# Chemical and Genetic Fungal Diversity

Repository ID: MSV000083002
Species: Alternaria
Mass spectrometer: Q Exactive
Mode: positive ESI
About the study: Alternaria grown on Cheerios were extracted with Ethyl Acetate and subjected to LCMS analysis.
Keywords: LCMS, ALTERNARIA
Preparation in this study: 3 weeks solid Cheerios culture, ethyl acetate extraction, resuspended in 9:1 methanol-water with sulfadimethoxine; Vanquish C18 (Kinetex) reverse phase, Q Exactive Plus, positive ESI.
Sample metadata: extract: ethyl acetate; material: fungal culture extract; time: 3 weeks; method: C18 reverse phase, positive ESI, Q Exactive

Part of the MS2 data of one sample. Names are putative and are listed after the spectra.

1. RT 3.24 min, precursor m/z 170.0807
170.0800:999 "C8H12NO3+ precursor"
154.0576:29
153.0541:588 "C8H9O3+ loss of NH3"
152.0699:198 "C8H10NO2+ loss of H2O"
151.0755:27
143.0699:318 "C7H11O3+ loss of HCN"
128.0702:83 "C6H10NO2+ loss of C2H2O"
125.0593:426 "C7H9O2+ loss of CH3NO"
124.0754:51 "C7H10NO+ loss of CH2O2"
123.0801:41
123.0438:29 "C7H7O2+ loss of CH5NO"
114.0184:37 "C4H4NO3+ loss of C4H8"
111.0801:25 "C7H11O+ loss of CHNO2"
111.0437:173 "C6H7O2+ loss of C2H5NO"
109.0646:46 "C7H9O+ loss of CH3NO2"
107.0852:34
107.0488:70 "C7H7O+ loss of CH5NO2"
100.0755:47 "C5H10NO+ loss of C3H2O2"
97.0646:56 "C6H9O+ loss of C2H3NO2"
95.0853:31 "C7H11+ loss of CHNO3"
89.0707:98
86.0235:27 "C3H4NO2+ loss of C5H8O"
83.0853:28 "C6H11+ loss of C2HNO3"
83.0489:72 "C5H7O+ loss of C3H5NO2"
81.0697:47 "C6H9+ loss of C2H3NO3"
79.0540:40 "C6H7+ loss of C2H5NO3"
72.0442:61 "C3H6NO+ loss of C5H6O2"
69.0698:27 "C5H9+ loss of C3H3NO3"
2. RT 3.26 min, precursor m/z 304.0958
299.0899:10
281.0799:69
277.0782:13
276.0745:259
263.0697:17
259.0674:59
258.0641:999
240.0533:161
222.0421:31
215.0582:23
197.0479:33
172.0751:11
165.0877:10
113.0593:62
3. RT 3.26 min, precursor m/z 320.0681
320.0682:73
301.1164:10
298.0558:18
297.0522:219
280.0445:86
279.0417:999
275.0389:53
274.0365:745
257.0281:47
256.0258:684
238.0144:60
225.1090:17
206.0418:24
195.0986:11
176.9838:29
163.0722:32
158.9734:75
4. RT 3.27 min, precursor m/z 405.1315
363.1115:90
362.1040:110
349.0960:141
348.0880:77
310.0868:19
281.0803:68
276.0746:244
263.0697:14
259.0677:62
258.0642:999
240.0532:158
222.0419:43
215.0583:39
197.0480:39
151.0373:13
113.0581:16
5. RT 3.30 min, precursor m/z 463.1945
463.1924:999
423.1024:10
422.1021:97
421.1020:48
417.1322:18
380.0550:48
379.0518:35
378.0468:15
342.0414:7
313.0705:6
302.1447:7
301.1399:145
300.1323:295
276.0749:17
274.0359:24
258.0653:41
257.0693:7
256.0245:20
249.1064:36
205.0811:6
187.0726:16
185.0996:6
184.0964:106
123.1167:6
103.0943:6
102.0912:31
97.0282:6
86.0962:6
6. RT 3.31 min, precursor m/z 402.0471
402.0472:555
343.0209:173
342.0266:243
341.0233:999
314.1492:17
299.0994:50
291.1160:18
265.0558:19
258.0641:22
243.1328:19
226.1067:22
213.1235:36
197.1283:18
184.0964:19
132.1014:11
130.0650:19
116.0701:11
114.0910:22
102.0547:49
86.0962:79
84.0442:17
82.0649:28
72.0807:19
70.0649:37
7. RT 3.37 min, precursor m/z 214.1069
214.1068:323 "C10H16NO4+ precursor"
197.1000:15
196.0964:251 "C10H14NO3+ loss of H2O"
179.0699:22
173.0998:44
172.0964:999 "C8H14NO3+ loss of C2H2O"
168.1014:59 "C9H14NO2+ loss of CH2O2"
154.0857:39
154.0495:21
153.0905:22
151.0743:15
144.1016:21
142.0495:41 "C6H8NO3+ loss of C4H8O"
140.0339:185 "C6H6NO3+ loss of C4H10O"
129.0907:23
128.0339:69 "C5H6NO3+ loss of C5H10O"
127.0750:12
126.0910:38
112.0754:86 "C6H10NO+ loss of C4H6O3"
111.0801:17
102.0183:21
98.0234:15
86.0962:38
85.0646:61 "C5H9O+ loss of C5H7NO3"
84.0805:39
81.0697:13
69.0698:51 "C5H9+ loss of C5H7NO4"
57.0700:80 "C4H9+ loss of C6H7NO4"
8. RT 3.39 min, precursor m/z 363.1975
321.1308:14
301.1612:22
287.1453:29
283.1507:59 "C11H19N6O3+ loss of C2H8O3"
270.1365:13
269.1349:185 "C10H17N6O3+ loss of C3H10O3"
255.1194:120
253.1404:18
240.1269:12
239.1244:223
233.0072:20
225.1088:87
208.1017:38
207.0983:810
202.1069:36
193.0829:19
178.0922:22
177.0878:628 "C7H9N6+ loss of C6H18O6"
164.0770:25
163.0722:999 "C6H7N6+"
145.0490:15
143.0938:24
123.1165:30
102.0911:25
86.0961:38
86.0598:13
84.0806:27
81.0697:32
9. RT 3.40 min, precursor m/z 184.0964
184.0964:999 "C9H14NO3+ precursor"
168.0730:12
167.1058:12
167.0699:236 "C9H11O3+ loss of NH3"
166.0858:109 "C9H12NO2+ loss of H2O"
157.0856:47 "C8H13O3+ loss of HCN"
149.0593:10
142.0859:35 "C7H12NO2+ loss of C2H2O"
142.0496:27 "C6H8NO3+ loss of C3H6"
141.0415:7
140.0784:19
139.0750:420 "C8H11O2+ loss of CH3NO"
138.0910:11
126.0630:11
125.0594:304 "C7H9O2+ loss of C2H5NO"
125.0234:10
124.0754:25 "C7H10NO+ loss of C2H4O2"
121.1009:19
121.0645:33 "C8H9O+ loss of CH5NO2"
114.0910:12
111.0802:25 "C7H11O+ loss of C2H3NO2"
107.0488:12
100.0393:8
97.0646:39 "C6H9O+ loss of C3H5NO2"
93.0697:13
83.0489:12
81.0697:17 "C6H9+ loss of C3H5NO3"
72.0807:16
10. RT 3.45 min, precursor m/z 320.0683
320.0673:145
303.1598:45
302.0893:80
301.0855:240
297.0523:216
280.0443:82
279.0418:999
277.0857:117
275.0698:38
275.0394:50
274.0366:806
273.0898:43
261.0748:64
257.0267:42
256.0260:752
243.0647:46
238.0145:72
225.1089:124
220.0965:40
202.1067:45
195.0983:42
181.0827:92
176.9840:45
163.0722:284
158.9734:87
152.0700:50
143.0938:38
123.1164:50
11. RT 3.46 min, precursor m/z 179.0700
179.0701:356 "C10H11O3+ precursor"
162.0535:41
161.0956:76
161.0593:173 "C10H9O2+ loss of H2O"
152.1063:51
152.0694:71
151.0749:387 "C9H11O2+ loss of CO"
150.0909:56
149.0593:141 "C9H9O2+ loss of CH2O"
138.0631:44
138.0545:61
137.0594:999 "C8H9O2+ loss of C2H2O"
135.0438:53 "C8H7O2+ loss of C2H4O"
133.1009:75
133.0645:174 "C9H9O+ loss of CH2O2"
123.0800:100 "C8H11O+ loss of C2O2"
121.0645:57 "C8H9O+ loss of C2H2O2"
120.0441:263
119.0854:86
119.0489:171 "C8H7O+ loss of C2H4O2"
109.0645:253 "C7H9O+ loss of C3H2O2"
105.0697:103 "C8H9+ loss of C2H2O3"
95.0853:42 "C7H11+ loss of C3O3"
95.0489:117 "C6H7O+ loss of C4H4O2"
91.0540:69 "C7H7+ loss of C3H4O3"
81.0697:62 "C6H9+ loss of C4H2O3"
58.0653:61
56.9649:91
12. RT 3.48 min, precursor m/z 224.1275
224.1274:527 "C12H18NO3+ precursor"
207.0646:123
196.1325:45 "C11H18NO2+ loss of CO"
184.0963:999 "C9H14NO3+ loss of C3H4"
182.1170:34
182.0802:32
181.0854:39
179.0696:39
168.0650:334 "C8H10NO3+ loss of C4H8"
167.0698:91 "C9H11O3+ loss of C3H7N"
166.0857:36
165.0884:39
165.0542:26
164.1062:23
163.0722:356
153.0906:91 "C9H13O2+ loss of C3H5NO"
139.0750:139 "C8H11O2+ loss of C4H7NO"
129.0542:37
128.0702:47 "C6H10NO2+ loss of C6H8O"
126.0546:53 "C6H8NO2+ loss of C6H10O"
125.0594:86 "C7H9O2+ loss of C5H9NO"
121.0644:24
111.0800:27
111.0437:70 "C6H7O2+ loss of C6H11NO"
97.0645:32
93.0696:32
86.0961:35
69.0334:24
13. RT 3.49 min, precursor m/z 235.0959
235.0956:261 "C13H15O4+ precursor"
218.0884:70
217.0851:999 "C13H13O3+ loss of H2O"
202.0618:21
199.0747:26
191.0695:81 "C11H11O3+ loss of C2H4O"
190.0938:20
189.0903:312 "C12H13O2+ loss of CH2O2"
186.0631:16
185.0591:202 "C12H9O2+ loss of CH6O2"
176.0781:22
175.0747:371 "C11H11O2+ loss of C2H4O2"
174.0669:117 "C11H10O2+•"
171.0798:11
161.0955:186 "C11H13O+ loss of C2H2O3"
161.0592:30
158.0721:33
157.0642:31
137.0593:14
131.0852:14
129.0694:39
14. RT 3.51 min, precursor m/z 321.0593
304.0523:66
303.0489:804 "C15H11O7+ loss of H2O"
277.0698:64 "C14H13O6+ loss of CO2"
275.0542:55 "C14H11O6+ loss of CH2O2"
259.0592:127 "C14H11O5+ loss of CH2O3"
258.0471:27
257.0437:390 "C14H9O5+ loss of CH2O2 + H2O"
243.0648:13
241.0492:15
232.0678:71
231.0645:999 "C13H11O4+ loss of C2H2O4"
203.0697:89 "C12H11O3+ loss of C3H2O5"
201.0535:10
175.0747:16
15. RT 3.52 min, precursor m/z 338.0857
304.0523:94
303.0490:999 "C15H11O7+ loss of H2O + NH3"
277.0699:79 "C14H13O6+ loss of CH3NO2"
275.0543:26
259.0594:72 "C14H11O5+ loss of CH5NO3"
258.0471:17
257.0438:194 "C14H9O5+ loss of CH7NO3"
232.0679:37
231.0646:474 "C13H11O4+ loss of C2H5NO4"
203.0696:24
16. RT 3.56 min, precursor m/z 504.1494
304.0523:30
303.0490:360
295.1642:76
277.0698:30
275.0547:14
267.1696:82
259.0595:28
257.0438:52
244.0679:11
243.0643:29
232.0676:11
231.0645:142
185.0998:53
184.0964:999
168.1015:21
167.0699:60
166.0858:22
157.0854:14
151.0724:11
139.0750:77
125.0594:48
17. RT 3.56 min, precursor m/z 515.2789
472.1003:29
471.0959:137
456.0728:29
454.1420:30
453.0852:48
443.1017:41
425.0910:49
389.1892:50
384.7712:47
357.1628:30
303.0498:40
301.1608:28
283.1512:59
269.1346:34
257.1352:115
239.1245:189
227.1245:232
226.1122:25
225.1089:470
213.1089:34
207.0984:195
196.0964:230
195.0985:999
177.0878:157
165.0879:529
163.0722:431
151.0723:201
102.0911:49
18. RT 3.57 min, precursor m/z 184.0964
184.0964:999 "C9H14NO3+ precursor"
168.0733:13
167.1055:11
167.0698:213 "C9H11O3+ loss of NH3"
166.0858:102 "C9H12NO2+ loss of H2O"
157.1412:10
157.0854:49 "C8H13O3+ loss of HCN"
156.1378:49
142.0859:33 "C7H12NO2+ loss of C2H2O"
142.0495:21 "C6H8NO3+ loss of C3H6"
140.0784:16
139.0750:354 "C8H11O2+ loss of CH3NO"
126.0627:11
125.0594:252 "C7H9O2+ loss of C2H5NO"
125.0235:10
124.0753:21 "C7H10NO+ loss of C2H4O2"
121.1007:14
121.0645:25 "C8H9O+ loss of CH5NO2"
114.0910:10
111.0800:17
101.0787:18
100.0754:191 "C5H10NO+ loss of C4H4O2"
97.0646:26 "C6H9O+ loss of C3H5NO2"
83.0489:27 "C5H7O+ loss of C4H7NO2"
81.0697:13
73.0839:33
72.0806:425 "C4H10N+ loss of C5H4O3"
57.0700:77 "C4H9+ loss of C5H5NO3"
19. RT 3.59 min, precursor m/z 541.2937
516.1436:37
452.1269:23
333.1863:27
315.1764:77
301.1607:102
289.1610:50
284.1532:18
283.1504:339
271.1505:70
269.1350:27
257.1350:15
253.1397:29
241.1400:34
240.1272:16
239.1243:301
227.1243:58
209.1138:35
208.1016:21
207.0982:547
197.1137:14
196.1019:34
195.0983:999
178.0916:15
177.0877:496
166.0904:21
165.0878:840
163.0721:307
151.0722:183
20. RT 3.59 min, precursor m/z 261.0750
261.0750:839 "C14H13O5+ precursor"
244.0681:33
243.0645:380 "C14H11O4+ loss of H2O"
234.0837:30
233.0802:336 "C13H13O4+ loss of CO"
219.0646:44 "C12H11O4+ loss of C2H2O"
218.0886:80
217.0853:999 "C13H13O3+ loss of CO2"
216.0729:22
215.0697:222 "C13H11O3+ loss of CH2O2"
205.0853:32
199.0748:71 "C13H11O2+ loss of CH2O3"
191.0697:23
189.0905:57 "C12H13O2+ loss of C2O3"
188.0785:11
187.0748:139 "C12H11O2+ loss of C2H2O3"
184.0513:23
177.0903:14
177.0543:17
175.0750:20
174.0672:16
171.0799:21
159.0801:20
21. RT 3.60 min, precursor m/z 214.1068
214.1066:419 "C10H16NO4+ precursor"
200.0462:49
197.0997:47
196.0964:672 "C10H14NO3+ loss of H2O"
187.0749:216
185.0590:41
179.0698:98 "C10H11O3+ loss of H2O + NH3"
173.0999:43
172.0964:999 "C8H14NO3+ loss of C2H2O"
168.1014:48 "C9H14NO2+ loss of CH2O2"
159.0801:60
154.0856:67 "C8H12NO2+ loss of C2H4O2"
154.0493:46 "C7H8NO3+ loss of C3H8O"
153.0906:57 "C9H13O2+ loss of CH3NO2"
151.0742:63 "C9H11O2+ loss of CH5NO2"
144.1015:54 "C7H14NO2+ loss of C3H2O2"
142.0495:111 "C6H8NO3+ loss of C4H8O"
140.0339:511 "C6H6NO3+ loss of C4H10O"
137.0594:41 "C8H9O2+ loss of C2H7NO2"
128.0339:166 "C5H6NO3+ loss of C5H10O"
121.0281:88 "C7H5O2+ loss of C3H11NO2"
112.0754:207 "C6H10NO+ loss of C4H6O3"
98.0234:37
86.0962:90 "C5H12N+ loss of C5H4O4"
85.0646:70 "C5H9O+ loss of C5H7NO3"
81.0697:40 "C6H9+ loss of C4H7NO4"
69.0698:131 "C5H9+ loss of C5H7NO4"
57.0700:98 "C4H9+ loss of C6H7NO4"
22. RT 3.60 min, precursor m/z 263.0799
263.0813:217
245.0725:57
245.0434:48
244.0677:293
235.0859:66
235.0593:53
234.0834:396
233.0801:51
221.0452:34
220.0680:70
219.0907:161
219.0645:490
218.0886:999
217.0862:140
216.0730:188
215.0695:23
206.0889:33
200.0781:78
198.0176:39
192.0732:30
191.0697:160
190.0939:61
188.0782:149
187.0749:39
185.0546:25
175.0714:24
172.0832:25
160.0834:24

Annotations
1 (170.0807): The ion is C8H12NO3+.
2 (304.0958): No confident match or formula.
3 (320.0681): No annotation.
4 (405.1315): Unassigned.
5 (463.1945): Unknown.
6 (402.0471): Not annotated.
7 (214.1069): C10H16NO4+; most likely C10H15NO4 as [M+H]+. No structure assigned.
8 (363.1975): C13H27N6O6+; most likely C13H26N6O6 as [M+H]+. No structure assigned.
Candidates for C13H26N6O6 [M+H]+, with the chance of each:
COCN(CO)c1nc(N(CO)COC)nc(N(COC)COC)n1, p=46%
COCN(COC)c1nc(N(CO)CO)nc(N(COC)COC)n1, p=23%
other, p=31%
9 (184.0964): C9H14NO3+; most likely C9H13NO3 as [M+H]+. No structure assigned.
Candidates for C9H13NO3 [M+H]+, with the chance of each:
3-Aipta, CC(=O)C1=C(O)C(C(C)C)NC1=O, p=15%
other, p=85%
10 (320.0683): Not annotated.
11 (179.0700): The ion is C10H11O3+.
12 (224.1275): The ion is C12H18NO3+.
13 (235.0959): The ion is C13H15O4+.
14 (321.0593): C15H13O8+; most likely C15H12O8 as [M+H]+. No structure assigned.
Candidates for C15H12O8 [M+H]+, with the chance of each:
alternarian acid, COc1cc(O)c(C(=O)O)c(-c2c(C)cc(C(=O)O)oc2=O)c1, p=30%
Alternatain B, COc1cc(O)c(C(=O)O)c(-c2cc(=O)oc(C(=O)O)c2C)c1, p=7%
COc1cc(O)c(C(=O)O)c(-c2c(C)cc(=O)oc2C(=O)O)c1, p=4%
COc1cc(O)cc(-c2c(C)cc(C(=O)O)oc2=O)c1C(=O)O, p=4%
COc1cc(O)c2c(=O)oc(C(=O)O)c(C(C)=CC(=O)O)c2c1, p=3%
other, p=52%
15 (338.0857): The ion is C15H16NO8+.
16 (504.1494): Unknown.
17 (515.2789): Not annotated.
18 (184.0964): The ion is C9H14NO3+.
19 (541.2937): No confident match or formula.
20 (261.0750): The ion is C14H13O5+.
21 (214.1068): C10H16NO4+; most likely C10H15NO4 as [M+H]+. No structure assigned.
22 (263.0799): Not annotated.
